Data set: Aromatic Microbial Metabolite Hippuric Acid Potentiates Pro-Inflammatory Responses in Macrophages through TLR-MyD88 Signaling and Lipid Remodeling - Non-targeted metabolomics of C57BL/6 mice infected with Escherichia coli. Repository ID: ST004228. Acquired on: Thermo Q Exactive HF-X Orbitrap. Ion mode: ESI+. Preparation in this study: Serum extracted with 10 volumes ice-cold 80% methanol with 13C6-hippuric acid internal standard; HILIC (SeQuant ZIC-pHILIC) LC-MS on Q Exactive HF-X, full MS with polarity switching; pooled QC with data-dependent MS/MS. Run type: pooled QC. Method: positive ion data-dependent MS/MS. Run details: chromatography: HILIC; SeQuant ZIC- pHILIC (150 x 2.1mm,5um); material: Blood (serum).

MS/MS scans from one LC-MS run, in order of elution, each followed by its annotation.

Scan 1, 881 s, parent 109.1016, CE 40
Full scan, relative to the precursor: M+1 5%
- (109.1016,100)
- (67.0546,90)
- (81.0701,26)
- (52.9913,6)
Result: The ion is C8H13+. Estimated probability 0.99.
Fragment ions: 67.0546 C5H7+ loss of C3H6 | 81.0701 C6H9+ loss of C2H4 | 109.1016 C8H13+ precursor

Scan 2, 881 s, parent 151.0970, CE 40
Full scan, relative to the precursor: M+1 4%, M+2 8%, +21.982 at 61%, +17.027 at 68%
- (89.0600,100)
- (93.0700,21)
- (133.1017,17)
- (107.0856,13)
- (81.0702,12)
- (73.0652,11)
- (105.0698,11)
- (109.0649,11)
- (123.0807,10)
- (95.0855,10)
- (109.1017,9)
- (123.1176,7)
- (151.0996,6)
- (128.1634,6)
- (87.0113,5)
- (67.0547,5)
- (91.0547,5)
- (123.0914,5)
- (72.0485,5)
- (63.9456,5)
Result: Ion C6H15O4+, likely [M+H]+ of C6H14O4; structure open. Estimated probability 0.99.
Possible structures for C6H14O4 [M+H]+ (probability): Triethylene glycol, OCCOCCOCCO 51% | other 49%
Fragment ions: 67.0547 C5H7+ loss of CH8O4 | 73.0652 C4H9O+ loss of C2H6O3 | 89.0600 C4H9O2+ loss of C2H6O2

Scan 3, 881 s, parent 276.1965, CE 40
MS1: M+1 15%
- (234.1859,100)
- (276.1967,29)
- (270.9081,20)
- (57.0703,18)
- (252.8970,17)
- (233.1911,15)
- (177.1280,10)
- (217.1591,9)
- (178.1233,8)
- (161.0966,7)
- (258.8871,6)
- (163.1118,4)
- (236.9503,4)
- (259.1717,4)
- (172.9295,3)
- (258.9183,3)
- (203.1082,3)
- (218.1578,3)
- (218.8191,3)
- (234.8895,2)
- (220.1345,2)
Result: The ion is C17H26NO2+. Estimated probability 0.93.
Possible structures for C17H25NO2 [M+H]+ (probability): CC(C)(C)c1cc(C2CC(=O)N2)cc(C(C)(C)C)c1O (in silico) 10% | 3-(3,5-ditert-butyl-2-hydroxyphenyl)prop-2-enamide, CC(C)(C)c1cc(C=CC(N)=O)c(O)c(C(C)(C)C)c1 3% | other 87%
Fragment ions: 57.0703 C4H9+ | 161.0966 C11H13O+ loss of C6H13NO | 177.1280 C12H17O+ loss of C5H9NO | 178.1233 C11H16NO+ loss of C6H10O | 217.1591 C15H21O+ loss of C2H5NO | 233.1911 C16H25O+ loss of HNCO | 234.1859 C15H24NO+ loss of C2H2O | 276.1967 C17H26NO2+ precursor

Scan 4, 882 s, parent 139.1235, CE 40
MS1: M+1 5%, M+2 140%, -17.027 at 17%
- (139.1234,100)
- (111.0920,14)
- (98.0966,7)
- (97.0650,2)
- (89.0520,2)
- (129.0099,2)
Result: The ion is C8H15N2+. Estimated probability 0.98.
Fragment ions: 98.0966 C6H12N+ loss of C2H3N | 111.0920 C6H11N2+ loss of C2H4 | 139.1234 C8H15N2+ precursor

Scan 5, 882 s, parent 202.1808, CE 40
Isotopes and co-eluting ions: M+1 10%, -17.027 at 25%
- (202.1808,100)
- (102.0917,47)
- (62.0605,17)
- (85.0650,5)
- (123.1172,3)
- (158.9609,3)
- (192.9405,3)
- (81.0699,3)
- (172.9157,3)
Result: Level 2: 4-Hydroxy-1-(2-hydroxyethyl)-2,2,6,6-tetramethylpiperidine | C11H23NO2 | [M+H]+ | CC1(C)CC(O)CC(C)(C)N1CCO.
Fragment ions: 62.0605 C2H8NO+ loss of C9H16O | 81.0699 C6H9+ loss of C5H15NO2 | 85.0650 C5H9O+ loss of C6H15NO | 102.0917 C5H12NO+ loss of C6H12O | 123.1172 C9H15+ loss of C2H9NO2 | 202.1808 C11H24NO2+ precursor

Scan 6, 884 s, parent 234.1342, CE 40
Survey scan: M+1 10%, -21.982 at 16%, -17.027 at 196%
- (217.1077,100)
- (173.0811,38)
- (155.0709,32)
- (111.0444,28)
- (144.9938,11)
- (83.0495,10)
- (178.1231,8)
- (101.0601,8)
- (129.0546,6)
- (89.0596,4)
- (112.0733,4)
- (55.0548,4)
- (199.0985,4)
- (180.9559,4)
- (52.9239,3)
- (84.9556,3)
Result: The ion is C10H20NO5+. Estimated probability 1.00.
Fragment ions: 83.0495 C5H7O+ loss of C5H13NO4 | 89.0596 C4H9O2+ loss of C6H11NO3 | 101.0601 C5H9O2+ loss of C5H11NO3 | 111.0444 C6H7O2+ loss of C4H13NO3 | 129.0546 C6H9O3+ loss of C4H11NO2 | 155.0709 C8H11O3+ loss of C2H9NO2 | 173.0811 C8H13O4+ loss of C2H7NO | 217.1077 C10H17O5+ loss of NH3

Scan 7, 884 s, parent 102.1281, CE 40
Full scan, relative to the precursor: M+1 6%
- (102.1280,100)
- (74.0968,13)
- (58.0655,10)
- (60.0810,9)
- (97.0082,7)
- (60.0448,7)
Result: The ion is C6H16N+. Estimated probability 1.00.
Fragment ions: 58.0655 C3H8N+ loss of C3H8 | 60.0810 C3H10N+ loss of C3H6 | 74.0968 C4H12N+ loss of C2H4 | 102.1280 C6H16N+ precursor

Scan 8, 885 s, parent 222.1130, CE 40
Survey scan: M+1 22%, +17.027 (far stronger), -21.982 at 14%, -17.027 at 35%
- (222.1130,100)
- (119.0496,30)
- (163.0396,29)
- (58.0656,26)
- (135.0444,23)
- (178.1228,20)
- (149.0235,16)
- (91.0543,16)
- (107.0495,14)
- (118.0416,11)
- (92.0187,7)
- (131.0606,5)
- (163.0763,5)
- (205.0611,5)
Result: Ion C12H16NO3+, likely [M]+ of C12H16NO3; structure open. Estimated probability 0.76.
Possible structures for C12H16NO3 [M]+ (probability): C[N+](C)(C)CC(=O)c1ccc(C(=O)O)cc1 (in silico) 20% | other 80%
Fragment ions: 58.0656 C3H8N+ loss of C9H8O3 | 91.0543 C7H7+ loss of C5H9NO3 | 107.0495 C7H7O+ loss of C5H9NO2 | 118.0416 C8H6O+• | 119.0496 C8H7O+ loss of C4H9NO2 | 135.0444 C8H7O2+ loss of C4H9NO | 149.0235 C8H5O3+ loss of C4H11N | 163.0396 C9H7O3+ loss of C3H9N | 163.0763 C10H11O2+ loss of C2H5NO | 178.1228 C11H16NO+ loss of CO2 | 222.1130 C12H16NO3+ precursor

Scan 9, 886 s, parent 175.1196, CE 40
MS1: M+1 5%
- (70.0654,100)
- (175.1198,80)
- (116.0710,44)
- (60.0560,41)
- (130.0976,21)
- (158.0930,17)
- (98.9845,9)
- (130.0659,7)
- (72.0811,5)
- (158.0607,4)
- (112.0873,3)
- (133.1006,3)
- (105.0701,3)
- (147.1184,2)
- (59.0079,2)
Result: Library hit: Arginine; C6H14N4O2; [M+H]+; N=C(N)NCCCC(N)C(=O)O.
Fragment ions: 70.0654 C4H8N+ loss of C2H7N3O2 | 72.0811 C4H10N+ loss of C2H5N3O2 | 112.0873 C5H10N3+ loss of CH5NO2 | 116.0710 C5H10NO2+ loss of CH5N3 | 130.0976 C5H12N3O+ loss of CH3NO | 158.0930 C6H12N3O2+ loss of NH3 | 175.1198 C6H15N4O2+ precursor

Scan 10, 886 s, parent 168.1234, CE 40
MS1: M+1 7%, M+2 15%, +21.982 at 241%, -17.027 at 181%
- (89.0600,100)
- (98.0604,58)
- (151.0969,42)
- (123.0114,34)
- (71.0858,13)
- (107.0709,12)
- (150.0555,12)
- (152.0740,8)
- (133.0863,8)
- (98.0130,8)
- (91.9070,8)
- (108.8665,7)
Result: The ion is C6H18NO4+. Estimated probability 1.00.
Fragment ions: 71.0858 C5H11+ loss of CH7NO4 | 89.0600 C4H9O2+ loss of C2H9NO2 | 107.0709 C4H11O3+ loss of C2H7NO | 133.0863 C6H13O3+ loss of H2O + NH3 | 151.0969 C6H15O4+ loss of NH3

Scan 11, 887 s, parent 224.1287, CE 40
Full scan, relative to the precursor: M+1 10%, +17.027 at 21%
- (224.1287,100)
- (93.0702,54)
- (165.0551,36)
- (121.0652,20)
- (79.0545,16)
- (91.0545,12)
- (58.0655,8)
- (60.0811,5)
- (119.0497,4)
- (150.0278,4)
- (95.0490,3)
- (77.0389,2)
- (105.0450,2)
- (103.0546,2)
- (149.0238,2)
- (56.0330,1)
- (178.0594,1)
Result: The ion is C12H18NO3+. Estimated probability 1.00.
Possible structures for C12H18NO3 [M]+ (probability): tyrosine betaine, C[N+](C)(C)C(Cc1ccc(O)cc1)C(=O)O 10% | C[N+](C)(C)CC(OC(=O)O)c1ccccc1 (in silico) 5% | other 85%
Fragment ions: 58.0655 C3H8N+ loss of C9H10O3 | 60.0811 C3H10N+ loss of C9H8O3 | 79.0545 C6H7+ loss of C6H11NO3 | 91.0545 C7H7+ loss of C5H11NO3 | 93.0702 C7H9+ loss of C5H9NO3 | 95.0490 C6H7O+ loss of C6H11NO2 | 119.0497 C8H7O+ loss of C4H11NO2 | 121.0652 C8H9O+ loss of C4H9NO2 | 165.0551 C9H9O3+ loss of C3H9N | 224.1287 C12H18NO3+ precursor

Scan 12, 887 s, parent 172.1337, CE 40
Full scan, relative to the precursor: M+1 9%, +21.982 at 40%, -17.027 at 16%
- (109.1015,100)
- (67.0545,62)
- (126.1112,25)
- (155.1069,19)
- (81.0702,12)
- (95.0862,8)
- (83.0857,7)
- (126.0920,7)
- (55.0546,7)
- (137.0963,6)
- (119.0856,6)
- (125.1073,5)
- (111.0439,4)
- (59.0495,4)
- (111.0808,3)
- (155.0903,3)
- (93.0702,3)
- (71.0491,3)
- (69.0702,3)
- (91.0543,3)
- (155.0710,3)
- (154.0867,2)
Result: The ion is C9H18NO2+. Estimated probability 1.00.
Fragment ions: 55.0546 C4H7+ loss of C5H11NO2 | 67.0545 C5H7+ loss of C4H11NO2 | 81.0702 C6H9+ loss of C3H9NO2 | 83.0857 C6H11+ loss of C3H7NO2 | 95.0862 C7H11+ loss of C2H7NO2 | 109.1015 C8H13+ loss of CH5NO2 | 119.0856 C9H11+ loss of 2 H2O + NH3 | 137.0963 C9H13O+ loss of H2O + NH3 | 155.1069 C9H15O2+ loss of NH3

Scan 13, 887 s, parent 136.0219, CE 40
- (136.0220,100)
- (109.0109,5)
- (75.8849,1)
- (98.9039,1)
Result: The ion is C7H6NS+. Estimated probability 0.99.
Fragment ions: 109.0109 C6H5S+ loss of HCN | 136.0220 C7H6NS+ precursor

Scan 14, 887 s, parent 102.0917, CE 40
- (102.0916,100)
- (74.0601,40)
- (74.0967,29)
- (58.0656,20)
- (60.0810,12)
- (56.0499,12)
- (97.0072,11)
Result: The ion is C5H12NO+. Estimated probability 0.94.
Fragment ions: 56.0499 C3H6N+ loss of C2H6O | 58.0656 C3H8N+ loss of C2H4O | 60.0810 C3H10N+ loss of C2H2O | 74.0601 C3H8NO+ loss of C2H4 | 74.0967 C4H12N+ loss of CO | 102.0916 C5H12NO+ precursor

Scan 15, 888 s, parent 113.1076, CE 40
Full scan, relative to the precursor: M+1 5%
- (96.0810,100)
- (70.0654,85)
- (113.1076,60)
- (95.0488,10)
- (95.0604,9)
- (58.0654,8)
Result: The ion is C6H13N2+. Estimated probability 1.00.
Fragment ions: 58.0654 C3H8N+ loss of C3H5N | 70.0654 C4H8N+ loss of C2H5N | 96.0810 C6H10N+ loss of NH3 | 113.1076 C6H13N2+ precursor

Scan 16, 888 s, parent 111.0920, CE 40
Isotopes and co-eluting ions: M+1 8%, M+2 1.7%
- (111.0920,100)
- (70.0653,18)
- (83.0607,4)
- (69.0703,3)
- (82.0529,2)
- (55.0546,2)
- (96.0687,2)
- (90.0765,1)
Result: The ion is C6H11N2+. Estimated probability 1.00.
Fragment ions: 55.0546 C4H7+ loss of C2H4N2 | 69.0703 C5H9+ loss of CH2N2 | 70.0653 C4H8N+ loss of C2H3N | 83.0607 C4H7N2+ loss of C2H4 | 111.0920 C6H11N2+ precursor

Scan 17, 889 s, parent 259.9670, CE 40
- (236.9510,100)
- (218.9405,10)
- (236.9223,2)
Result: Unassigned.

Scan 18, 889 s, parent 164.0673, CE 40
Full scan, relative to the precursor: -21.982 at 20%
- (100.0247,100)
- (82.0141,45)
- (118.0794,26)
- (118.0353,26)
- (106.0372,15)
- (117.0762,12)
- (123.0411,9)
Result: Unassigned.

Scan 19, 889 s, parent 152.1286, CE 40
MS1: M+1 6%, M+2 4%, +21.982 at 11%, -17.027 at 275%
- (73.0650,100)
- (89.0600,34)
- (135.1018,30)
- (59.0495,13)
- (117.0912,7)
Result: Ion C6H18NO3+, likely [M+NH4]+ of C6H14O3; structure open. Class: Organooxygen compounds. Estimated probability 0.97.
Possible structures for C6H14O3 [M+NH4]+ (probability): 2-(2-Ethoxyethoxy)ethanol, CCOCCOCCO 60% | other 40%
Fragment ions: 59.0495 C3H7O+ loss of C3H11NO2 | 73.0650 C4H9O+ loss of C2H9NO2 | 89.0600 C4H9O2+ loss of C2H9NO | 117.0912 C6H13O2+ loss of H2O + NH3 | 135.1018 C6H15O3+ loss of NH3

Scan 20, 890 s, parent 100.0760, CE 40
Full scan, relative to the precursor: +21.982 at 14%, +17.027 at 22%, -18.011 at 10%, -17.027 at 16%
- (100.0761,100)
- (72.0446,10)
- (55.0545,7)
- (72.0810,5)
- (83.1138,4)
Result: The ion is C5H10NO+. Estimated probability 0.99.
Possible structures for C5H9NO [M+H]+ (probability): alpha-Valerolactam, CCCC1NC1=O 37% | 1-Formylpyrrolidine, O=CN1CCCC1 10% | 3-methyl-6-oxa-2-azabicyclo[3.1.0]hexane, CC1CC2OC2N1 7% | other 46%
Fragment ions: 55.0545 C4H7+ loss of CH3NO | 72.0446 C3H6NO+ loss of C2H4 | 72.0810 C4H10N+ loss of CO | 100.0761 C5H10NO+ precursor

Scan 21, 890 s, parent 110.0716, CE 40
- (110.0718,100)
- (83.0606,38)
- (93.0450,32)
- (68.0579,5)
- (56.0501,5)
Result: Ion C5H8N3+, likely [M+H]+ of C5H7N3; structure open. Estimated probability 0.91.
Fragment ions: 56.0501 C3H6N+ loss of C2H2N2 | 83.0606 C4H7N2+ loss of HCN | 93.0450 C5H5N2+ loss of NH3 | 110.0718 C5H8N3+ precursor

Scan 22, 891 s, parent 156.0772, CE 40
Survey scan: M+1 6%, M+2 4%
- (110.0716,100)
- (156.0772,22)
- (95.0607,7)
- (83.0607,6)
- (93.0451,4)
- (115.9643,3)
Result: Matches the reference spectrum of histidine. Formula C6H9N3O2, ion [M+H]+, structure NC(Cc1cnc[nH]1)C(=O)O.
Fragment ions: 83.0607 C4H7N2+ loss of C2H3NO2 | 93.0451 C5H5N2+ loss of CH5NO2 | 95.0607 C5H7N2+ loss of CH3NO2 | 110.0716 C5H8N3+ histidine immonium | 156.0772 C6H10N3O2+ precursor
